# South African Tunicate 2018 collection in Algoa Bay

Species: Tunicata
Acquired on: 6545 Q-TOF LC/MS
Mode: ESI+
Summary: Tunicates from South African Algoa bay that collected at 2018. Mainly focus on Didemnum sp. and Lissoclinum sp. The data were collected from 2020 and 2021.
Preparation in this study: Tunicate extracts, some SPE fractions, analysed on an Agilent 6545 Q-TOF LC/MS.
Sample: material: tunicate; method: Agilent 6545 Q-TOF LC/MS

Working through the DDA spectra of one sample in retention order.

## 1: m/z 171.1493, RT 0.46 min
70-100%: 171.149 [precursor]
10-30%: 96.081 [C6H10N+],154.123 [C9H16NO+]
0-10%: 79.054 [C6H7+],81.058,82.065 [C5H8N+],88.953,89.071 [C3H9N2O+],94.065 [C6H8N+],95.085 [C7H11+],98.096 [C6H12N+],99.100,106.963,109.101 [C8H13+],113.107 [C6H13N2+],114.091 [C6H12NO+],119.085,130.017,136.112 [C9H14N+],148.018,148.028,153.138 [C9H17N2+]
C9H19N2O+; most likely C9H18N2O as [M+H]+. No structure assigned.

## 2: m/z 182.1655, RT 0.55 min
70-100%: 165.139 [C10H17N2+],182.165 [precursor]
30-70%: 97.076 [C5H9N2+],111.092 [C6H11N2+]
10-30%: 125.107 [C7H13N2+],138.128 [C9H16N+]
0-10%: 136.076,136.955,141.138 [C8H17N2+],153.139 [C9H17N2+],165.055
C10H20N3+; most likely C10H19N3 as [M+H]+. No structure assigned.

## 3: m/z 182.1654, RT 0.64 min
70-100%: 165.139 [C10H17N2+],182.165 [precursor]
30-70%: 97.076 [C5H9N2+],111.092 [C6H11N2+]
10-30%: 125.107 [C7H13N2+],138.128 [C9H16N+]
0-10%: 141.139 [C8H17N2+],153.139 [C9H17N2+]
C10H20N3+; most likely C10H19N3 as [M+H]+. No structure assigned.

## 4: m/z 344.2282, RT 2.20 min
70-100%: 89.060 [C4H9O2+]
30-70%: 133.086 [C6H13O3+],327.201 [C14H31O8+]
10-30%: 177.112 [C8H17O4+]
Best structure, with high confidence: heptaethylene glycol, OCCOCCOCCOCCOCCOCCOCCO (C14H30O8, [M+NH4]+). Class: Organooxygen compounds.
Chance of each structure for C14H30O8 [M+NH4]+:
96% heptaethylene glycol, OCCOCCOCCOCCOCCOCCOCCO
4% something else

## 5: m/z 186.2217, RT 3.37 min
70-100%: 85.101 [C6H13+]
30-70%: 186.221 [precursor]
10-30%: 84.960,99.117 [C7H15+],163.002
0-10%: 102.970,113.132 [C8H17+],116.997,135.008
The ion is C12H28N+. Class: Organonitrogen compounds.

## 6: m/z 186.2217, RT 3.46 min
70-100%: 85.101 [C6H13+]
10-30%: 84.960,186.221 [precursor]
0-10%: 99.117 [C7H15+],135.008,163.002
The ion is C12H28N+. Class: Organonitrogen compounds.

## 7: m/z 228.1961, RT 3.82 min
70-100%: 95.085 [C7H11+],175.148 [C13H19+]
30-70%: 81.070 [C6H9+],83.086 [C6H11+],109.101 [C8H13+],193.158 [C13H21O+]
10-30%: 93.070 [C7H9+],97.101 [C7H13+],119.085 [C9H11+],133.101 [C10H13+],147.117 [C11H15+],151.148 [C11H19+],211.169 [C13H23O2+],228.196 [precursor]
0-10%: 90.976,97.065 [C6H9O+],107.085 [C8H11+],111.080 [C7H11O+],123.117 [C9H15+],135.117 [C10H15+],137.096,149.132 [C11H17+]
The ion is C13H26NO2+. Class: Fatty Acyls.

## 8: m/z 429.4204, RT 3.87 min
70-100%: 140.143 [C9H18N+]
10-30%: 290.285 [C20H36N+],429.420 [precursor]
The ion is C29H53N2+.

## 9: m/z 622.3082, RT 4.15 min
70-100%: 146.982 [C2H5NaO4P+],184.073
30-70%: 86.096 [C5H12N+]
10-30%: 104.107 [C5H14NO+],203.008 [C5H9NaO5P+],206.055 [C5H14NNaO4P+],232.070 [C7H16NNaO4P+],261.074,313.140,353.172,355.089,437.133 [C19H27NaO8P+],439.244,477.166 [C22H31NaO8P+],496.203,536.238 [C25H40NNaO8P+],563.235
0-10%: 201.999,209.116 [C12H17O3+],414.164 [C17H30NNaO7P+],421.236,561.553
The ion is C30H50NNaO9P+. Class: Glycerophospholipids.

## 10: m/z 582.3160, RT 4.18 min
70-100%: 184.073,399.250
30-70%: 86.096 [C5H12N+],146.982 [C2H5NaO4P+],523.242 [C25H41NaO8P+]
10-30%: 104.107 [C5H14NO+],582.314 [precursor]
0-10%: 125.000
The ion is C28H50NNaO8P+. Class: Glycerophospholipids.

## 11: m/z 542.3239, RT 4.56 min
70-100%: 184.073
10-30%: 86.096 [C5H12N+],104.107 [C5H14NO+]
0-10%: 125.000 [C2H6O4P+],542.322 [precursor]
Lipid: LPC 20:5 (C28H48NO7P, [M+H]+).

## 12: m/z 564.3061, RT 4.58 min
70-100%: 104.107 [C5H14NO+],146.982 [C2H5NaO4P+],184.073,505.231 [C25H39NaO7P+]
30-70%: 86.096 [C5H12N+],381.239,564.302 [precursor]
0-10%: 81.070 [C6H9+],91.053 [C7H7+],109.101 [C8H13+],318.965,359.260,383.693,445.230,505.297
The ion is C28H48NNaO7P+. Class: Glycerophospholipids.
